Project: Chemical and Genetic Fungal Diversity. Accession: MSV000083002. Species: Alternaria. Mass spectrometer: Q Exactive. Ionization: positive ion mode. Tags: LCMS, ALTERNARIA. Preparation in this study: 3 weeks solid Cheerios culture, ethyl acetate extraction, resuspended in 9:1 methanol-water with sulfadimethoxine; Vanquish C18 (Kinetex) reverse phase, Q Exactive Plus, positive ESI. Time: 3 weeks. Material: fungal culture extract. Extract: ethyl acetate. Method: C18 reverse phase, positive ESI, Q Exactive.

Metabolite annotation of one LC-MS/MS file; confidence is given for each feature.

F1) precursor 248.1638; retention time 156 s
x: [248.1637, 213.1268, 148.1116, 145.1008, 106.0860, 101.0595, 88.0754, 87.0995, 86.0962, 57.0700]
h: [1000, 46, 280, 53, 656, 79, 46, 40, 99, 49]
label: ["C15H22NO2+ precursor", "C15H17O+", "C10H14N+", "C11H13+", "C4H12NO2+", "C5H9O2+", "C4H10NO+", null, "C5H12N+", "C4H9+"]
Interpretation: Ion formula probably C15H22NO2+.

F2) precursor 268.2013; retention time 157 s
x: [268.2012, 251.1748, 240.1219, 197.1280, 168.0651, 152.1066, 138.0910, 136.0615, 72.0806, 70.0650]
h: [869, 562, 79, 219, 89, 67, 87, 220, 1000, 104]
label: ["C14H26N3O2+ precursor", "C14H23N2O2+", null, "C10H17N2O2+", null, "C9H14NO+", "C8H12NO+", null, "C4H10N+", "C4H8N+"]
Interpretation: C14H26N3O2+; most likely C14H25N3O2 as [M+H]+. No structure assigned.

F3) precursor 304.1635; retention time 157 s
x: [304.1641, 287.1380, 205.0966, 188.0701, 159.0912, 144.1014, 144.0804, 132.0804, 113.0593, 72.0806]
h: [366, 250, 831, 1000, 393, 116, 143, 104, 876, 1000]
label: ["C16H22N3O3+ precursor", "C16H19N2O3+", "C11H13N2O2+", "C11H10NO2+", "C10H11N2+", "C7H14NO2+", "C10H10N+", "C9H10N+", null, "C4H10N+"]
Interpretation: C16H21N3O3, [M+H]+: Val-trp or an isomer (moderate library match). CC(C)C(N)C(=O)NC(Cc1c[nH]c2ccccc12)C(=O)O

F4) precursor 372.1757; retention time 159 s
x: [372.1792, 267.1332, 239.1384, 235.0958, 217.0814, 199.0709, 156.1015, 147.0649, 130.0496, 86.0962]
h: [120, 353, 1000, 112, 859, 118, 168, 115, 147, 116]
label: ["C16H26N3O7+ precursor", "C13H19N2O4+", "C12H19N2O3+", "C13H15O4+", "C8H13N2O5+", "C8H11N2O4+", "C8H14NO2+", "C6H11O4+", "C5H8NO3+", "C5H12N+"]
Interpretation: Ion formula probably C16H26N3O7+.

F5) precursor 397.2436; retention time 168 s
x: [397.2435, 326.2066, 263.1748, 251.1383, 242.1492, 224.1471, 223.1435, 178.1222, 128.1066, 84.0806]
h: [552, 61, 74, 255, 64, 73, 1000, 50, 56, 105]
label: ["C19H33N4O5+ precursor", "C16H28N3O4+", "C15H23N2O2+", "C13H19N2O3+", "C11H20N3O3+", null, "C12H19N2O2+", "C11H16NO+", "C7H14NO+", "C5H10N+"]
Interpretation: Composition C19H33N4O5+; not identified further.

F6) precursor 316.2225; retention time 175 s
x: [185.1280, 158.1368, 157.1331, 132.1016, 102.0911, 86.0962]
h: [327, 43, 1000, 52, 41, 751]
label: ["C9H17N2O2+", null, "C8H17N2O+", "C6H14NO2+", "C5H12NO+", "C5H12N+"]
Interpretation: C15H30N3O4+; most likely C15H29N3O4 as [M+H]+. No structure assigned.
Candidates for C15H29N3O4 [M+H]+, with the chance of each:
  Ala-Ile-Ile, CCC(C)C(NC(=O)C(NC(=O)C(C)N)C(C)CC)C(=O)O: 0.08
  Ala-Ile-Leu, CCC(C)C(NC(=O)C(C)N)C(=O)NC(CC(C)C)C(=O)O: 0.06
  Ala-Leu-Ile, CCC(C)C(NC(=O)C(CC(C)C)NC(=O)C(C)N)C(=O)O: 0.05
  Ala-Leu-Leu, CC(C)CC(NC(=O)C(CC(C)C)NC(=O)C(C)N)C(=O)O: 0.03
  something else: 0.78

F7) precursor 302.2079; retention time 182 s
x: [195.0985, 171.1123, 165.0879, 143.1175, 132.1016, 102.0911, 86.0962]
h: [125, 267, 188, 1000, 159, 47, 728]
label: [null, null, null, "C7H15N2O+", "C6H14NO2+", null, "C5H12N+"]
Interpretation: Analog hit: ValylIsoleucine | CCC(C)C(NC(=O)C(N)C(C)C)C(=O)O | [M+H]+ | delta +71.0371 | +C3H5NO. That gives C14H27N3O4 ([M+H]+). Treat the relationship as a lead only.

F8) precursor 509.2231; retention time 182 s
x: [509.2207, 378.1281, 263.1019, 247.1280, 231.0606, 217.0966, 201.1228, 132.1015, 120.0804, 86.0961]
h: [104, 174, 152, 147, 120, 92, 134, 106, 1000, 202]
label: ["C23H33N4O9+ precursor", "C17H20N3O7+", "C13H15N2O4+", "C10H19N2O5+", "C8H11N2O6+", "C12H13N2O2+", "C9H17N2O3+", "C6H14NO2+", "C8H10N+", "C5H12N+"]
Interpretation: C23H33N4O9+; most likely C23H32N4O9 as [M+H]+. No structure assigned.

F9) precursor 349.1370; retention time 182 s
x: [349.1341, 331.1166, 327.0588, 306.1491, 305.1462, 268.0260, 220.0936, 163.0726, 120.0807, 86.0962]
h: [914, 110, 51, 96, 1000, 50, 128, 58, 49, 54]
label: ["C15H22N2NaO6+ precursor", null, null, null, "C14H22N2NaO4+", null, "C10H15NNaO3+", "C8H12NaO2+", "C8H10N+", "C5H12N+"]
Interpretation: Composition C15H22N2NaO6+; not identified further. This ion alone may not settle the call.

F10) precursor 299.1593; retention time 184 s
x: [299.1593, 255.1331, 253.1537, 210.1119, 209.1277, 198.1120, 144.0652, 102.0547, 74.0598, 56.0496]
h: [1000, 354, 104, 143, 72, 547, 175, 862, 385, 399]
label: ["C14H23N2O5+ precursor", "C12H19N2O4+", "C13H21N2O3+", "C11H16NO3+", "C11H17N2O2+", "C10H16NO3+", "C6H10NO3+", "C4H8NO2+", "C3H8NO+", "C3H6N+"]
Interpretation: Composition C14H23N2O5+; not identified further.

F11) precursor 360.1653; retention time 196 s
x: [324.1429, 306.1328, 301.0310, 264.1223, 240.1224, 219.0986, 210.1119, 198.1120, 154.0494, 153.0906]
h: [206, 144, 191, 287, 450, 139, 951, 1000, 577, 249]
label: ["C16H22NO6+", "C16H20NO5+", null, "C14H18NO4+", "C12H18NO4+", null, "C11H16NO3+", "C10H16NO3+", "C7H8NO3+", "C9H13O2+"]
Interpretation: C16H26NO8+; most likely C16H25NO8 as [M+H]+. No structure assigned.

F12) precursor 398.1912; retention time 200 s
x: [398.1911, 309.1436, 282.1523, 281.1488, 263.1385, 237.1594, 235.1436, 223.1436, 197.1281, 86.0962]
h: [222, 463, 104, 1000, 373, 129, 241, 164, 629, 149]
label: ["C18H28N3O7+ precursor", "C15H21N2O5+", null, "C14H21N2O4+", "C14H19N2O3+", "C13H21N2O2+", "C13H19N2O2+", "C12H19N2O2+", "C10H17N2O2+", "C5H12N+"]
Interpretation: C18H28N3O7+; most likely C18H27N3O7 as [M+H]+. No structure assigned.

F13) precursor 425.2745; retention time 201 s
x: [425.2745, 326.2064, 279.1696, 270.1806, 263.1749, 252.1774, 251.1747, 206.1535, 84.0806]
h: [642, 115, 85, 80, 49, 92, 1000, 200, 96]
label: ["C21H37N4O5+ precursor", "C16H28N3O4+", "C15H23N2O3+", "C13H24N3O3+", "C15H23N2O2+", null, "C14H23N2O2+", "C13H20NO+", "C5H10N+"]
Interpretation: C21H37N4O5+; most likely C21H36N4O5 as [M+H]+. No structure assigned. Likely class: Carboxylic acids and derivatives.

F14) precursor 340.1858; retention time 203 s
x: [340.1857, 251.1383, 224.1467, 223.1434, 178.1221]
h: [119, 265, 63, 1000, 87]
label: ["C16H26N3O5+ precursor", "C13H19N2O3+", null, "C12H19N2O2+", "C11H16NO+"]
Interpretation: C16H26N3O5+; most likely C16H25N3O5 as [M+H]+. No structure assigned.
Candidates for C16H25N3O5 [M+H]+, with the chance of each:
  CC=C1NC(=O)C(C)NC(=O)C(C)OC(=O)C(CC(C)C)NC1=O (in silico): 0.06
  CC=C1NC(=O)C(CC(C)C)OC(=O)C(C)NC(=O)C(C)NC1=O (in silico): 0.04
  something else: 0.90

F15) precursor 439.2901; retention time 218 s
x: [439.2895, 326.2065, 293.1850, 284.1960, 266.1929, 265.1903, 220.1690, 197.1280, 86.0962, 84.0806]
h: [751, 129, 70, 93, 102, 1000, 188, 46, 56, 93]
label: ["C22H39N4O5+ precursor", "C16H28N3O4+", "C16H25N2O3+", "C14H26N3O3+", null, "C15H25N2O2+", "C14H22NO+", "C10H17N2O2+", "C5H12N+", "C5H10N+"]
Interpretation: Ion formula probably C22H39N4O5+.

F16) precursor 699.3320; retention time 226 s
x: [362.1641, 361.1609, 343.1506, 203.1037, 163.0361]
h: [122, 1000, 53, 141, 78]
label: [null, "C18H26NaO6+", "C18H24NaO5+", "C11H16NaO2+", "C7H8NaO3+"]
Interpretation: C36H52NaO12+; most likely C18H26O6 as [2M+Na]+. No structure assigned. This ion alone may not settle the call.

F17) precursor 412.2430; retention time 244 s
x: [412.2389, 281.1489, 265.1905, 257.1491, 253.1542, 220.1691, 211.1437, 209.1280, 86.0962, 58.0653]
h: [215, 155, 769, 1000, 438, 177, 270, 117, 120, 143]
label: ["C20H34N3O6+ precursor", "C14H21N2O4+", "C15H25N2O2+", "C12H21N2O4+", "C13H21N2O3+", "C14H22NO+", "C11H19N2O2+", "C11H17N2O2+", "C5H12N+", "C3H8N+"]
Interpretation: Ion formula probably C20H34N3O6+. This ion alone may not settle the call.

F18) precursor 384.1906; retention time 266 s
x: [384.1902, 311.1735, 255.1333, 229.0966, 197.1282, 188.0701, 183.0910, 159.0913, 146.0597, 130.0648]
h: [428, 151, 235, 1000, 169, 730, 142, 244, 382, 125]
label: ["C21H26N3O4+ precursor", "C19H23N2O2+", "C12H19N2O4+", "C13H13N2O2+", "C10H17N2O2+", "C11H10NO2+", "C12H11N2+", "C10H11N2+", "C9H8NO+", "C9H8N+"]
Interpretation: C21H26N3O4+; most likely C21H25N3O4 as [M+H]+. No structure assigned.

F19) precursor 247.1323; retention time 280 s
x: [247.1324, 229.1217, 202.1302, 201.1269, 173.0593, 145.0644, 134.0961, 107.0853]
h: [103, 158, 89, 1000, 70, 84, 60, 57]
label: ["C15H19O3+ precursor", "C15H17O2+", null, "C14H17O+", "C11H9O2+", "C10H9O+", null, "C8H11+"]
Interpretation: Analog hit: 8,9-epoxy-14-oxo-germacra-1,10E,4,5Z,7,11-trienolide | C=C1C(=O)OC2C=C(C)CCC=C(C=O)C3OC3C12 | [M+H]+ | delta -13.9793 | +H2 -O. Formula C15H18O3, [M+H]+. The formula is firmer than the structure.

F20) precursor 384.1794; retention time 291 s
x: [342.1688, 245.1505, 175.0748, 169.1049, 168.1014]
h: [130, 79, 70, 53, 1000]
label: ["C20H24NO4+", null, "C11H11O2+", null, "C9H14NO2+"]
Interpretation: Ion formula probably C22H26NO5+. This ion alone may not settle the call.

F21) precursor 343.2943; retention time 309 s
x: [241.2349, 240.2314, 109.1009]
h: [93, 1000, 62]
label: [null, "C15H30NO+", "C8H13+"]
Interpretation: Composition C19H39N2O3+; not identified further. Likely class: Carboxylic acids and derivatives.

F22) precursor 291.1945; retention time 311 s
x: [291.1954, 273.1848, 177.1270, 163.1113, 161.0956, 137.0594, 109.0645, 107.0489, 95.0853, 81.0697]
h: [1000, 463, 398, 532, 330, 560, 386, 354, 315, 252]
label: ["C18H27O3+ precursor", "C18H25O2+", "C12H17O+", "C11H15O+", "C11H13O+", "C8H9O2+", "C7H9O+", "C7H7O+", "C7H11+", "C6H9+"]
Interpretation: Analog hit: FA 18:4;O | [M+H-H2O]+ | delta +15.9949 | +O. That gives C18H27O3+. The link is tentative.

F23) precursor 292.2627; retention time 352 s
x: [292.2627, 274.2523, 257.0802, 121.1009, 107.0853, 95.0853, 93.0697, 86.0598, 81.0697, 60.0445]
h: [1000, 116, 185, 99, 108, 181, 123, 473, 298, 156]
label: ["C19H34NO+ precursor", "C19H32N+", null, "C9H13+", "C8H11+", "C7H11+", "C7H9+", "C4H8NO+", "C6H9+", "C2H6NO+"]
Interpretation: Composition C19H34NO+; not identified further.

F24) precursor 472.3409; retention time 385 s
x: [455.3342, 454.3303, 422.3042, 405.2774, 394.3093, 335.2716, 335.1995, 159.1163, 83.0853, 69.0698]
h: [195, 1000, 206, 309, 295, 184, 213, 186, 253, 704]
label: [null, "C29H44NO3+", "C28H40NO2+", "C28H37O2+", "C27H40NO+", "C25H35+", null, "C12H15+", "C6H11+", "C5H9+"]
Interpretation: Ion formula probably C29H46NO4+.

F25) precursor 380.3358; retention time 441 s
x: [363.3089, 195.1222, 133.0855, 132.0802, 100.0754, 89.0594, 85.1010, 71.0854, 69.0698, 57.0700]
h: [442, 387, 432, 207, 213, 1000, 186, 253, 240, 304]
label: ["C20H43O5+", "C8H19O5+", null, null, null, null, "C6H13+", "C5H11+", "C5H9+", "C4H9+"]
Interpretation: Composition C20H46NO5+; not identified further.

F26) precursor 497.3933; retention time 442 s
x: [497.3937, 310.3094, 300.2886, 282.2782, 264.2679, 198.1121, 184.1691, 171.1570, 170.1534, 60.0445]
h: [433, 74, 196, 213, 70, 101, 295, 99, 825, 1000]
label: ["C28H53N2O5+ precursor", "C20H40NO+", "C18H38NO2+", "C18H36NO+", "C18H34N+", "C10H16NO3+", "C11H22NO+", null, "C10H20NO+", "C2H6NO+"]
Interpretation: Best formula C28H52N2O5 as [M+H]+; not identified further.

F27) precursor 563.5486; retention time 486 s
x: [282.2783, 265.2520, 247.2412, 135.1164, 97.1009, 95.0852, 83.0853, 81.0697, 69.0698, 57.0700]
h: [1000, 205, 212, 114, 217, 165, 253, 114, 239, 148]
label: ["C18H36NO+", "C18H33O+", "C18H31+", "C10H15+", "C7H13+", "C7H11+", "C6H11+", "C6H9+", "C5H9+", "C4H9+"]
Interpretation: Composition C36H71N2O2+; not identified further.

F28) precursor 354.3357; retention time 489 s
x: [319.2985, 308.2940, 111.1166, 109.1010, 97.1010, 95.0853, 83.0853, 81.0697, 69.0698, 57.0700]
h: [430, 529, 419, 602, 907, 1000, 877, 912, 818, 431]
label: ["C22H39O+", "C20H38NO+", "C8H15+", "C8H13+", "C7H13+", "C7H11+", "C6H11+", "C6H9+", "C5H9+", "C4H9+"]
Interpretation: Composition C22H44NO2+; not identified further.

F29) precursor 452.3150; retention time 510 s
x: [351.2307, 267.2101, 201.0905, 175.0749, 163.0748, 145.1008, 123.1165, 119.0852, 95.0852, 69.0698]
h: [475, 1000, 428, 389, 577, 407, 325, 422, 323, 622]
label: ["C24H31O2+", "C20H27+", "C13H13O2+", "C11H11O2+", "C10H11O2+", "C11H13+", "C9H15+", "C9H11+", "C7H11+", "C5H9+"]
Interpretation: Ion formula probably C29H42NO3+.

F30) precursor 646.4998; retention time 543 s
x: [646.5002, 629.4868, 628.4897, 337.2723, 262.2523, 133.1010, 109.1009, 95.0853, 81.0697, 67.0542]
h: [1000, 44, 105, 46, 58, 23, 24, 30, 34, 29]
label: ["C37H69NNaO6+ precursor", null, "C37H67NNaO5+", "C21H37O3+", "C18H32N+", "C10H13+", "C8H13+", "C7H11+", "C6H9+", "C5H7+"]
Interpretation: C37H69NNaO6+; most likely C37H69NO6 as [M+Na]+. No structure assigned.

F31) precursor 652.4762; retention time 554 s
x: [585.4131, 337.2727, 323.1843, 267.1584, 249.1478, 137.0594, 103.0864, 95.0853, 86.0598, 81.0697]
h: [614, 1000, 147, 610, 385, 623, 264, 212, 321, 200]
label: ["C36H57O6+", "C21H37O3+", "C18H27O5+", "C15H23O4+", "C15H21O3+", "C8H9O2+", null, "C7H11+", null, "C6H9+"]
Interpretation: Composition C37H66NO8+; not identified further.

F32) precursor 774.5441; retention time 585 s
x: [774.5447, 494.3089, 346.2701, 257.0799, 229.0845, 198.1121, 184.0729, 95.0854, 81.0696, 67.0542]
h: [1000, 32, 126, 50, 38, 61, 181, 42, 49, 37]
label: ["C45H77NO7P+ precursor", null, null, "C15H13O4+", "C14H13O3+", "C10H16NO3+", "C5H15NO4P+", "C7H11+", "C6H9+", "C5H7+"]
Interpretation: Precursor ion composition C45H77NO7P+; no structure assigned.

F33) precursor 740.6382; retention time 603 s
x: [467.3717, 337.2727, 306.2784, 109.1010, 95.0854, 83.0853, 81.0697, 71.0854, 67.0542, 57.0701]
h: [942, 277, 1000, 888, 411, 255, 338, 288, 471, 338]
label: ["C28H51O5+", "C21H37O3+", "C20H36NO+", "C8H13+", "C7H11+", "C6H11+", "C6H9+", "C5H11+", "C5H7+", "C4H9+"]
Interpretation: Composition C44H86NO7+; not identified further.

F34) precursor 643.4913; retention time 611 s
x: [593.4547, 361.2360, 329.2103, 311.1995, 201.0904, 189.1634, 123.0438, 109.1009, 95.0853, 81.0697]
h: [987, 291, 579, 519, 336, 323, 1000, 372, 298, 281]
label: ["C39H61O4+", "C22H33O4+", "C21H29O3+", "C21H27O2+", "C13H13O2+", "C14H21+", "C7H7O2+", "C8H13+", "C7H11+", "C6H9+"]
Interpretation: C40H67O6+; most likely C40H66O6 as [M+H]+. No structure assigned.
